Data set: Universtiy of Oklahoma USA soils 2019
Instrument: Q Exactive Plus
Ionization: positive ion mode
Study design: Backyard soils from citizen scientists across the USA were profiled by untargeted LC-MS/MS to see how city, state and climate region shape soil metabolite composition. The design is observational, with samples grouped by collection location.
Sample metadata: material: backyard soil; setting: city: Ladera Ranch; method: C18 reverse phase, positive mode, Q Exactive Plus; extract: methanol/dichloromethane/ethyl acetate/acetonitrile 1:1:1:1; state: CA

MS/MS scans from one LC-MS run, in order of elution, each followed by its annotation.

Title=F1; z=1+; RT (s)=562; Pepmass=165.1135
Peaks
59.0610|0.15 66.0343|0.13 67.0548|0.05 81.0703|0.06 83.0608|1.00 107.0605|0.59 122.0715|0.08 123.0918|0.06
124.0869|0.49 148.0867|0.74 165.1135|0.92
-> The ion is C8H13N4+.
Peak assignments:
  59.0610: C2H7N2+ loss of C6H6N2
  66.0343: C4H4N+ loss of C4H9N3
  67.0548: C5H7+ loss of C3H6N4
  81.0703: C6H9+ loss of C2H4N4
  83.0608: C4H7N2+ loss of C4H6N2
  107.0605: C6H7N2+ loss of C2H6N2
  122.0715: C6H8N3+ loss of C2H5N
  123.0918: C7H11N2+ loss of CH2N2
  124.0869: C6H10N3+ loss of C2H3N
  148.0867: C8H10N3+ loss of NH3
  165.1135: precursor

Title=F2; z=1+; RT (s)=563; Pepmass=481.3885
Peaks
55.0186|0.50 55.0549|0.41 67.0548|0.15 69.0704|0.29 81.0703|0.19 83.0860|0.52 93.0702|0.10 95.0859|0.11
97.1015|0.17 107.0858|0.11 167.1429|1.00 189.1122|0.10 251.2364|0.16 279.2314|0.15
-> Best ion formula, uncertain: C29H53O5+.
Peak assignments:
  55.0186: C3H3O+
  55.0549: C4H7+
  67.0548: C5H7+
  69.0704: C5H9+
  81.0703: C6H9+
  83.0860: C6H11+
  93.0702: C7H9+
  95.0859: C7H11+
  97.1015: C7H13+
  107.0858: C8H11+
  167.1429: C11H19O+
  189.1122: C9H17O4+
  279.2314: C18H31O2+

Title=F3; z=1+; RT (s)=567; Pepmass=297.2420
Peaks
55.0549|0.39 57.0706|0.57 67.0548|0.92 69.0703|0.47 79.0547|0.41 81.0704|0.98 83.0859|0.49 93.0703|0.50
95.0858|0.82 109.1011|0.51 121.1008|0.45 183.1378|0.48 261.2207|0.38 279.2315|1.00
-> The ion is C18H33O3+.
Peak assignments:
  55.0549: C4H7+
  57.0706: C4H9+
  67.0548: C5H7+
  69.0703: C5H9+
  79.0547: C6H7+
  81.0704: C6H9+
  83.0859: C6H11+
  93.0703: C7H9+
  95.0858: C7H11+
  109.1011: C8H13+ loss of C10H20O3
  121.1008: C9H13+ loss of C9H20O3
  183.1378: C11H19O2+ loss of C7H14O
  279.2315: C18H31O2+ loss of H2O

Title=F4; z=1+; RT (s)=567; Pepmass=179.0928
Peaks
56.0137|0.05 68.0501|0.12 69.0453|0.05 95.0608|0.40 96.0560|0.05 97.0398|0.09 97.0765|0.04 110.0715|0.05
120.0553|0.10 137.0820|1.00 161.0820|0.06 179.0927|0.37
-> The ion is C8H11N4O+.
Peak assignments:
  56.0137: C2H2NO+ loss of C6H9N3
  68.0501: C4H6N+ loss of C4H5N3O
  69.0453: C3H5N2+ loss of C5H6N2O
  95.0608: C5H7N2+ loss of C3H4N2O
  96.0560: C4H6N3+ loss of C4H5NO
  97.0398: C4H5N2O+ loss of C4H6N2
  97.0765: C5H9N2+ loss of C3H2N2O
  110.0715: C5H8N3+ loss of C3H3NO
  120.0553: C6H6N3+ loss of C2H5NO
  137.0820: C6H9N4+ loss of C2H2O
  161.0820: C8H9N4+ loss of H2O
  179.0927: precursor

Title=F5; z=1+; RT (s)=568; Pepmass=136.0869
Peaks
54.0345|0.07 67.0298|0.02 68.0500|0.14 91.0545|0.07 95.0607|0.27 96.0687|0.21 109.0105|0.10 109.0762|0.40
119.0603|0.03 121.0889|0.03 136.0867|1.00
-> The ion is C7H10N3+.
Peak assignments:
  54.0345: C3H4N+ loss of C4H6N2
  67.0298: C3H3N2+ loss of C4H7N
  68.0500: C4H6N+ loss of C3H4N2
  95.0607: C5H7N2+ loss of C2H3N
  109.0762: C6H9N2+ loss of HCN
  119.0603: C7H7N2+ loss of NH3
  136.0867: precursor

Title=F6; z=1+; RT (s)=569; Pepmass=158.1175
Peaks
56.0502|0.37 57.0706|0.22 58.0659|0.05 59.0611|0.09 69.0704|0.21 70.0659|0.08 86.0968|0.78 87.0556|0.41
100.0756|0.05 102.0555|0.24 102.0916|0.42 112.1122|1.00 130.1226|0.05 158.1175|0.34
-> Ion C8H16NO2+, likely [M+H]+ of C8H15NO2; structure open.
Peak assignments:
  56.0502: C3H6N+ loss of C5H10O2
  57.0706: C4H9+ loss of C4H7NO2
  58.0659: C3H8N+ loss of C5H8O2
  69.0704: C5H9+ loss of C3H7NO2
  70.0659: C4H8N+ loss of C4H8O2
  86.0968: C5H12N+ loss of C3H4O2
  100.0756: C5H10NO+ loss of C3H6O
  102.0555: C4H8NO2+ loss of C4H8
  102.0916: C5H12NO+ loss of C3H4O
  112.1122: C7H14N+ loss of CH2O2
  130.1226: C7H16NO+ loss of CO
  158.1175: precursor

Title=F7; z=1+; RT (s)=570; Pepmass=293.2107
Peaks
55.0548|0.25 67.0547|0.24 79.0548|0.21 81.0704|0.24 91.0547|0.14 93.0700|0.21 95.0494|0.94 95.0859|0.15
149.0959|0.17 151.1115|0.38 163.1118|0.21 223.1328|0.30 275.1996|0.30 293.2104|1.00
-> The ion is C18H29O3+.
Peak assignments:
  55.0548: C4H7+
  67.0547: C5H7+
  79.0548: C6H7+
  81.0704: C6H9+
  91.0547: C7H7+
  93.0700: C7H9+
  95.0494: C6H7O+ loss of C12H22O2
  95.0859: C7H11+ loss of C11H18O3
  149.0959: C10H13O+ loss of C8H16O2
  151.1115: C10H15O+ loss of C8H14O2
  163.1118: C11H15O+ loss of C7H14O2
  223.1328: C13H19O3+ loss of C5H10
  293.2104: precursor

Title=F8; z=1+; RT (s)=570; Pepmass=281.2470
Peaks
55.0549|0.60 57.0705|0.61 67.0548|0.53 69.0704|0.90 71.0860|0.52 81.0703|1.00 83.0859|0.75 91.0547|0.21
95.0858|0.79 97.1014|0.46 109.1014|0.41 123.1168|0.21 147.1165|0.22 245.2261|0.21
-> The ion is C18H33O2+. Class: Fatty Acyls.
Peak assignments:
  55.0549: C4H7+
  57.0705: C4H9+
  67.0548: C5H7+
  69.0704: C5H9+
  71.0860: C5H11+
  81.0703: C6H9+
  83.0859: C6H11+ loss of C12H22O2
  91.0547: C7H7+ loss of C11H26O2
  95.0858: C7H11+ loss of C11H22O2
  97.1014: C7H13+ loss of C11H20O2
  109.1014: C8H13+ loss of C10H20O2
  123.1168: C9H15+ loss of C9H18O2
  147.1165: C11H15+ loss of C7H18O2
  245.2261: C18H29+ loss of 2 H2O

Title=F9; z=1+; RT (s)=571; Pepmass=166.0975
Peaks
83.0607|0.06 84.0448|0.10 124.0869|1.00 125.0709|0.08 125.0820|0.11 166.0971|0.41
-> Ion C8H12N3O+, likely [M+H]+ of C8H11N3O; structure open.
Chance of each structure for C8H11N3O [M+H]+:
  N-(2,5-dimethylpyrimidin-4-yl)acetamide, CC(=O)Nc1nc(C)ncc1C (in silico) 0.09
  CC(=O)Nc1cnc(C)nc1C (in silico) 0.04
  CC(=O)Nc1nc(C)cnc1C (in silico) 0.04
  not listed 0.83
Peak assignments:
  83.0607: C4H7N2+ loss of C4H5NO
  84.0448: C4H6NO+ loss of C4H6N2
  124.0869: C6H10N3+ loss of C2H2O
  125.0709: C6H9N2O+ loss of C2H3N
  166.0971: precursor

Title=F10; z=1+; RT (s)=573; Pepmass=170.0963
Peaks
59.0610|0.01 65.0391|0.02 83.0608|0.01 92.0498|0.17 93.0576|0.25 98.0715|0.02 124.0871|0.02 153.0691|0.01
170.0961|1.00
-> The ion is C12H12N+. Class: Benzene and substituted derivatives.
Peak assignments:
  65.0391: C5H5+ loss of C7H7N
  92.0498: C6H6N+ loss of C6H6
  93.0576: C6H7N+•
  170.0961: precursor

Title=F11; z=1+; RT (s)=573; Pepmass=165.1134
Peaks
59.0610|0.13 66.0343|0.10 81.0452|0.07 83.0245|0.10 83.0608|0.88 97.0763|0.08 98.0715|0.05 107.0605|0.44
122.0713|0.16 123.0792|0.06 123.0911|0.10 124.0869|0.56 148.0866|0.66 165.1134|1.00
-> The ion is C8H13N4+.
Peak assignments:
  59.0610: C2H7N2+ loss of C6H6N2
  66.0343: C4H4N+ loss of C4H9N3
  81.0452: C4H5N2+ loss of C4H8N2
  83.0608: C4H7N2+ loss of C4H6N2
  97.0763: C5H9N2+ loss of C3H4N2
  98.0715: C4H8N3+ loss of C4H5N
  107.0605: C6H7N2+ loss of C2H6N2
  122.0713: C6H8N3+ loss of C2H5N
  123.0911: C7H11N2+ loss of CH2N2
  124.0869: C6H10N3+ loss of C2H3N
  148.0866: C8H10N3+ loss of NH3
  165.1134: precursor

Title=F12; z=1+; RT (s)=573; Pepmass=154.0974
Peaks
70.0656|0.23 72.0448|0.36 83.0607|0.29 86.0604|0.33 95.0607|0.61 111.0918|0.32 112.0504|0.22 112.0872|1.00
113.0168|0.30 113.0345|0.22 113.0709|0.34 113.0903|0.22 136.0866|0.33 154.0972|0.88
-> The ion is C7H12N3O+.
Peak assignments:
  70.0656: C4H8N+ loss of C3H4N2O
  72.0448: C3H6NO+ loss of C4H6N2
  83.0607: C4H7N2+ loss of C3H5NO
  86.0604: C4H8NO+ loss of C3H4N2
  95.0607: C5H7N2+ loss of C2H5NO
  111.0918: C6H11N2+ loss of HNCO
  112.0504: C4H6N3O+ loss of C3H6
  112.0872: C5H10N3+ loss of C2H2O
  113.0709: C5H9N2O+ loss of C2H3N
  136.0866: C7H10N3+ loss of H2O
  154.0972: precursor

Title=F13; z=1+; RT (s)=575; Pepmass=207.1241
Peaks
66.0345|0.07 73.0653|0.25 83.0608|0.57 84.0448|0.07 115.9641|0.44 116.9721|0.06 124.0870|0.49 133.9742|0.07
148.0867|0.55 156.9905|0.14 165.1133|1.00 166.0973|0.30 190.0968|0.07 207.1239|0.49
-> The ion is C10H15N4O+.
Peak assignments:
  66.0345: C4H4N+ loss of C6H11N3O
  73.0653: C4H9O+ loss of C6H6N4
  83.0608: C4H7N2+ loss of C6H8N2O
  84.0448: C4H6NO+ loss of C6H9N3
  124.0870: C6H10N3+ loss of C4H5NO
  148.0867: C8H10N3+ loss of C2H5NO
  165.1133: C8H13N4+ loss of C2H2O
  166.0973: C8H12N3O+ loss of C2H3N
  207.1239: precursor

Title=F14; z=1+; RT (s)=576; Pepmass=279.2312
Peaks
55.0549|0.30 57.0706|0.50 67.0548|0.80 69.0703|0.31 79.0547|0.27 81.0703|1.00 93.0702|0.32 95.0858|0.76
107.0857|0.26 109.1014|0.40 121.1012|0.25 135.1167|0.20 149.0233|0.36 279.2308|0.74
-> The ion is C18H31O2+.
Peak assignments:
  55.0549: C4H7+
  57.0706: C4H9+
  67.0548: C5H7+
  69.0703: C5H9+
  79.0547: C6H7+
  81.0703: C6H9+ loss of C12H22O2
  93.0702: C7H9+ loss of C11H22O2
  95.0858: C7H11+ loss of C11H20O2
  107.0857: C8H11+ loss of C10H20O2
  109.1014: C8H13+ loss of C10H18O2
  121.1012: C9H13+ loss of C9H18O2
  135.1167: C10H15+ loss of C8H16O2
  279.2308: precursor

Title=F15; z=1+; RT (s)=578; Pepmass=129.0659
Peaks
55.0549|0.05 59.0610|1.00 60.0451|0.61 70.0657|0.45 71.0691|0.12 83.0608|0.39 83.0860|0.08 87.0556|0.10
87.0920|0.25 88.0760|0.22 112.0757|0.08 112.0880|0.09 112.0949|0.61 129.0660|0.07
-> The ion is C5H9N2O2+.
Peak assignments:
  55.0549: C4H7+ loss of CH2N2O2
  59.0610: C2H7N2+ loss of C3H2O2
  60.0451: C2H6NO+ loss of C3H3NO
  70.0657: C4H8N+ loss of CHNO2
  83.0608: C4H7N2+ loss of CH2O2
  87.0556: C3H7N2O+ loss of C2H2O
  129.0660: precursor

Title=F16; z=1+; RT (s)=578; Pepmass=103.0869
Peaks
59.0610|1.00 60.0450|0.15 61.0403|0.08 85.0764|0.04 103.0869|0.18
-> Ion C4H11N2O+, likely [M+H]+ of C4H10N2O; structure open.
Chance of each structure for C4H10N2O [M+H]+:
  2,5-dimethyl-1,3,4-oxadiazolidine, CC1NNC(C)O1 0.09
  3,5-dimethyl-1,2,4-oxadiazolidine, CC1NOC(C)N1 0.03
  not listed 0.88
Peak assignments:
  59.0610: C2H7N2+ loss of C2H4O
  60.0450: C2H6NO+ loss of C2H5N
  85.0764: C4H9N2+ loss of H2O
  103.0869: precursor

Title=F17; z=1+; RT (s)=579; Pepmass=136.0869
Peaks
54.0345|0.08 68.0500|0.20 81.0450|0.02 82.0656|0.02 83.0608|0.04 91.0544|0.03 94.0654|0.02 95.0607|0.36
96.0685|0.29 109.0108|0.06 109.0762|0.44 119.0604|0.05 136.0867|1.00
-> The ion is C7H10N3+.
Peak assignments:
  54.0345: C3H4N+ loss of C4H6N2
  68.0500: C4H6N+ loss of C3H4N2
  81.0450: C4H5N2+ loss of C3H5N
  82.0656: C5H8N+ loss of C2H2N2
  83.0608: C4H7N2+ loss of C3H3N
  94.0654: C6H8N+ loss of CH2N2
  95.0607: C5H7N2+ loss of C2H3N
  109.0762: C6H9N2+ loss of HCN
  119.0604: C7H7N2+ loss of NH3
  136.0867: precursor

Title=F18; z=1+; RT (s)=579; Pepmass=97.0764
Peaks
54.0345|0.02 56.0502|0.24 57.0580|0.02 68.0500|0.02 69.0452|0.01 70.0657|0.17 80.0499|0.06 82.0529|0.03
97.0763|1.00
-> The ion is C5H9N2+.
Peak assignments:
  54.0345: C3H4N+ loss of C2H5N
  56.0502: C3H6N+ loss of C2H3N
  68.0500: C4H6N+ loss of CH3N
  69.0452: C3H5N2+ loss of C2H4
  70.0657: C4H8N+ loss of HCN
  80.0499: C5H6N+ loss of NH3
  97.0763: precursor

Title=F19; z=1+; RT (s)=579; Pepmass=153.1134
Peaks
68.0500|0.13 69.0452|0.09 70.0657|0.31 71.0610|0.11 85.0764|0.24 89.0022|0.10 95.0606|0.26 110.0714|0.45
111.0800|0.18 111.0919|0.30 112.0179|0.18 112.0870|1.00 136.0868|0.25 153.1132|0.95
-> The ion is C7H13N4+.
Peak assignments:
  68.0500: C4H6N+ loss of C3H7N3
  69.0452: C3H5N2+ loss of C4H8N2
  70.0657: C4H8N+ loss of C3H5N3
  71.0610: C3H7N2+ loss of C4H6N2
  85.0764: C4H9N2+ loss of C3H4N2
  95.0606: C5H7N2+ loss of C2H6N2
  110.0714: C5H8N3+ loss of C2H5N
  111.0919: C6H11N2+ loss of CH2N2
  112.0870: C5H10N3+ loss of C2H3N
  136.0868: C7H10N3+ loss of NH3
  153.1132: precursor

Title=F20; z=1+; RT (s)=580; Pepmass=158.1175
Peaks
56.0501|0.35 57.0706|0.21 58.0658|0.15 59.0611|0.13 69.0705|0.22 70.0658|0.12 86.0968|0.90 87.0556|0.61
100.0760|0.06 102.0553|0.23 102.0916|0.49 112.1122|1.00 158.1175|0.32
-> Ion C8H16NO2+, likely [M+H]+ of C8H15NO2; structure open.
Peak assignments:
  56.0501: C3H6N+ loss of C5H10O2
  57.0706: C4H9+ loss of C4H7NO2
  58.0658: C3H8N+ loss of C5H8O2
  69.0705: C5H9+ loss of C3H7NO2
  70.0658: C4H8N+ loss of C4H8O2
  86.0968: C5H12N+ loss of C3H4O2
  100.0760: C5H10NO+ loss of C3H6O
  102.0553: C4H8NO2+ loss of C4H8
  102.0916: C5H12NO+ loss of C3H4O
  112.1122: C7H14N+ loss of CH2O2
  158.1175: precursor

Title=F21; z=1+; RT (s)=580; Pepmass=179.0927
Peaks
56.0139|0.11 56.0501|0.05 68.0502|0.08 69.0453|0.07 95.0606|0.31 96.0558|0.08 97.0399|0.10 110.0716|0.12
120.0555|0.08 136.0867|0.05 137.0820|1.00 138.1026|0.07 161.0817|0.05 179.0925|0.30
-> The ion is C8H11N4O+.
Peak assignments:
  56.0139: C2H2NO+ loss of C6H9N3
  56.0501: C3H6N+ loss of C5H5N3O
  68.0502: C4H6N+ loss of C4H5N3O
  69.0453: C3H5N2+ loss of C5H6N2O
  95.0606: C5H7N2+ loss of C3H4N2O
  96.0558: C4H6N3+ loss of C4H5NO
  97.0399: C4H5N2O+ loss of C4H6N2
  110.0716: C5H8N3+ loss of C3H3NO
  120.0555: C6H6N3+ loss of C2H5NO
  136.0867: C7H10N3+ loss of HNCO
  137.0820: C6H9N4+ loss of C2H2O
  161.0817: C8H9N4+ loss of H2O
  179.0925: precursor

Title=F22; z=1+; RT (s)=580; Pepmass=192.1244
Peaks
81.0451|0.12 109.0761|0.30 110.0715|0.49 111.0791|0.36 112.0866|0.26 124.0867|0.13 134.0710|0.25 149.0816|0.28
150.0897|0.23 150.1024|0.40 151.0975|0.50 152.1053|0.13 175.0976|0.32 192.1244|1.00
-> The ion is C9H14N5+.
Peak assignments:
  81.0451: C4H5N2+ loss of C5H9N3
  109.0761: C6H9N2+ loss of C3H5N3
  110.0715: C5H8N3+ loss of C4H6N2
  112.0866: C5H10N3+ loss of C4H4N2
  124.0867: C6H10N3+ loss of C3H4N2
  134.0710: C7H8N3+ loss of C2H6N2
  149.0816: C7H9N4+ loss of C2H5N
  150.0897: C7H10N4+•
  150.1024: C8H12N3+ loss of CH2N2
  151.0975: C7H11N4+ loss of C2H3N
  175.0976: C9H11N4+ loss of NH3
  192.1244: precursor

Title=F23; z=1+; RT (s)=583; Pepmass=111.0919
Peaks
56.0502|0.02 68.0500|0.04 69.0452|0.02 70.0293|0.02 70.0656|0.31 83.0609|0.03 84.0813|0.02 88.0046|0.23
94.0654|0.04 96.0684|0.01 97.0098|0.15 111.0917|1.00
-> The ion is C6H11N2+.
Peak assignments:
  56.0502: C3H6N+ loss of C3H5N
  68.0500: C4H6N+ loss of C2H5N
  69.0452: C3H5N2+ loss of C3H6
  70.0656: C4H8N+ loss of C2H3N
  83.0609: C4H7N2+ loss of C2H4
  84.0813: C5H10N+ loss of HCN
  94.0654: C6H8N+ loss of NH3
  111.0917: precursor

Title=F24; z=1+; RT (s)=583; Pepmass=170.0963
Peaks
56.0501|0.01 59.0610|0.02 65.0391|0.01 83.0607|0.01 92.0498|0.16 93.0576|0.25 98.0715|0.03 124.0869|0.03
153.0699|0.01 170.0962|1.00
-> The ion is C12H12N+. Class: Benzene and substituted derivatives.
Peak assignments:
  56.0501: C3H6N+ loss of C9H6
  65.0391: C5H5+ loss of C7H7N
  92.0498: C6H6N+ loss of C6H6
  93.0576: C6H7N+•
  153.0699: C12H9+ loss of NH3
  170.0962: precursor

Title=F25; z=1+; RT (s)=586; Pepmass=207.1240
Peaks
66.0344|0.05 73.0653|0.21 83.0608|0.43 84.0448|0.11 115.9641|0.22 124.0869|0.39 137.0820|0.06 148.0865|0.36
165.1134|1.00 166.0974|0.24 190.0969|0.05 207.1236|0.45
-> The ion is C10H15N4O+.
Peak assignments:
  66.0344: C4H4N+ loss of C6H11N3O
  73.0653: C4H9O+ loss of C6H6N4
  83.0608: C4H7N2+ loss of C6H8N2O
  84.0448: C4H6NO+ loss of C6H9N3
  124.0869: C6H10N3+ loss of C4H5NO
  137.0820: C6H9N4+ loss of C4H6O
  148.0865: C8H10N3+ loss of C2H5NO
  165.1134: C8H13N4+ loss of C2H2O
  166.0974: C8H12N3O+ loss of C2H3N
  190.0969: C10H12N3O+ loss of NH3
  207.1236: precursor

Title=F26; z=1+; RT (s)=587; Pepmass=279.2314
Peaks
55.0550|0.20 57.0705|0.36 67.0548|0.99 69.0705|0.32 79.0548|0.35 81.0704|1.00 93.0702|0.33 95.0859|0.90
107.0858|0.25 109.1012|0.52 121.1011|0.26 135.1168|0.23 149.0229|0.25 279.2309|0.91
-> The ion is C18H31O2+. Class: Fatty Acyls.
Peak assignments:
  55.0550: C4H7+
  57.0705: C4H9+
  67.0548: C5H7+
  69.0705: C5H9+
  79.0548: C6H7+
  81.0704: C6H9+ loss of C12H22O2
  93.0702: C7H9+ loss of C11H22O2
  95.0859: C7H11+ loss of C11H20O2
  107.0858: C8H11+ loss of C10H20O2
  109.1012: C8H13+ loss of C10H18O2
  121.1011: C9H13+ loss of C9H18O2
  135.1168: C10H15+ loss of C8H16O2
  279.2309: precursor

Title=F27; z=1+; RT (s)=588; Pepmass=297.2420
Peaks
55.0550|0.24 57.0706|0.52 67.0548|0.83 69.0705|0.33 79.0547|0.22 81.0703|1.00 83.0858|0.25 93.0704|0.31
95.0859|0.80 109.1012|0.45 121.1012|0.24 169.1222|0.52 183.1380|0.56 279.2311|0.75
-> The ion is C18H33O3+.
Peak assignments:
  55.0550: C4H7+
  57.0706: C4H9+
  67.0548: C5H7+
  69.0705: C5H9+
  79.0547: C6H7+
  81.0703: C6H9+
  83.0858: C6H11+
  93.0704: C7H9+
  95.0859: C7H11+
  109.1012: C8H13+ loss of C10H20O3
  121.1012: C9H13+ loss of C9H20O3
  169.1222: C10H17O2+ loss of C8H16O
  183.1380: C11H19O2+ loss of C7H14O

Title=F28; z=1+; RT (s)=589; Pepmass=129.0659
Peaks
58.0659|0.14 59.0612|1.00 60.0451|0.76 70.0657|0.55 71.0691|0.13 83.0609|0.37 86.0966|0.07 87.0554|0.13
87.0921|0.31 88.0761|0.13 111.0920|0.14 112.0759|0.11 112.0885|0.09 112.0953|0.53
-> The ion is C5H9N2O2+.
Peak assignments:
  58.0659: C3H8N+ loss of C2HNO2
  59.0612: C2H7N2+ loss of C3H2O2
  60.0451: C2H6NO+ loss of C3H3NO
  70.0657: C4H8N+ loss of CHNO2
  83.0609: C4H7N2+ loss of CH2O2
  87.0554: C3H7N2O+ loss of C2H2O

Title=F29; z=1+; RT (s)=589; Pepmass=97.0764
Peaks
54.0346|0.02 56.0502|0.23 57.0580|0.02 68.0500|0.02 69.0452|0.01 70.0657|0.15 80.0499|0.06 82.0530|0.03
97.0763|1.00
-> The ion is C5H9N2+.
Peak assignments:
  54.0346: C3H4N+ loss of C2H5N
  56.0502: C3H6N+ loss of C2H3N
  68.0500: C4H6N+ loss of CH3N
  69.0452: C3H5N2+ loss of C2H4
  70.0657: C4H8N+ loss of HCN
  80.0499: C5H6N+ loss of NH3
  97.0763: precursor

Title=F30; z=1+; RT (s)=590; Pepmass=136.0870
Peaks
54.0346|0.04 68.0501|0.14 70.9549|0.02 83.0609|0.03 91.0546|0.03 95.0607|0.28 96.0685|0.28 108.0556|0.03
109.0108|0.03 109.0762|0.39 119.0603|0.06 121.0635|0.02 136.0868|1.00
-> The ion is C7H10N3+.
Peak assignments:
  54.0346: C3H4N+ loss of C4H6N2
  68.0501: C4H6N+ loss of C3H4N2
  83.0609: C4H7N2+ loss of C3H3N
  95.0607: C5H7N2+ loss of C2H3N
  108.0556: C5H6N3+ loss of C2H4
  109.0762: C6H9N2+ loss of HCN
  119.0603: C7H7N2+ loss of NH3
  136.0868: precursor

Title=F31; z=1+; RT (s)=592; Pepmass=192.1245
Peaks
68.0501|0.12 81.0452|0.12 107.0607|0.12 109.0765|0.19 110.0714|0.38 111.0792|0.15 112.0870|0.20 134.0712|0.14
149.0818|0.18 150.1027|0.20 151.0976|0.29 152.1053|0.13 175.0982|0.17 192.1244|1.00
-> The ion is C9H14N5+.
Peak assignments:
  68.0501: C4H6N+ loss of C5H8N4
  81.0452: C4H5N2+ loss of C5H9N3
  107.0607: C6H7N2+ loss of C3H7N3
  109.0765: C6H9N2+ loss of C3H5N3
  110.0714: C5H8N3+ loss of C4H6N2
  112.0870: C5H10N3+ loss of C4H4N2
  134.0712: C7H8N3+ loss of C2H6N2
  149.0818: C7H9N4+ loss of C2H5N
  150.1027: C8H12N3+ loss of CH2N2
  151.0976: C7H11N4+ loss of C2H3N
  152.1053: C7H12N4+•
  175.0982: C9H11N4+ loss of NH3
  192.1244: precursor

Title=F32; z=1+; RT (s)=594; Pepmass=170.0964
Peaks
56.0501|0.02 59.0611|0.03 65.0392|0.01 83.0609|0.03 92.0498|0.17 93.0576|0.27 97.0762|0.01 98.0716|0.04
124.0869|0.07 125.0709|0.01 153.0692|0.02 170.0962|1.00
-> The ion is C12H12N+.
Peak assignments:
  56.0501: C3H6N+ loss of C9H6
  65.0392: C5H5+ loss of C7H7N
  92.0498: C6H6N+ loss of C6H6
  93.0576: C6H7N+•
  170.0962: precursor

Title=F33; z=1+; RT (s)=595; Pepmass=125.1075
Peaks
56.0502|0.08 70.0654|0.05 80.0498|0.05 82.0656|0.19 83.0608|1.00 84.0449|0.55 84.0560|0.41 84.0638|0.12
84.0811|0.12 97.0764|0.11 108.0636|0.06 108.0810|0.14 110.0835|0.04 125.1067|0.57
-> The ion is C7H13N2+.
Peak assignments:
  56.0502: C3H6N+ loss of C4H7N
  70.0654: C4H8N+ loss of C3H5N
  80.0498: C5H6N+ loss of C2H7N
  82.0656: C5H8N+ loss of C2H5N
  83.0608: C4H7N2+ loss of C3H6
  84.0811: C5H10N+ loss of C2H3N
  97.0764: C5H9N2+ loss of C2H4
  108.0810: C7H10N+ loss of NH3
  125.1067: precursor
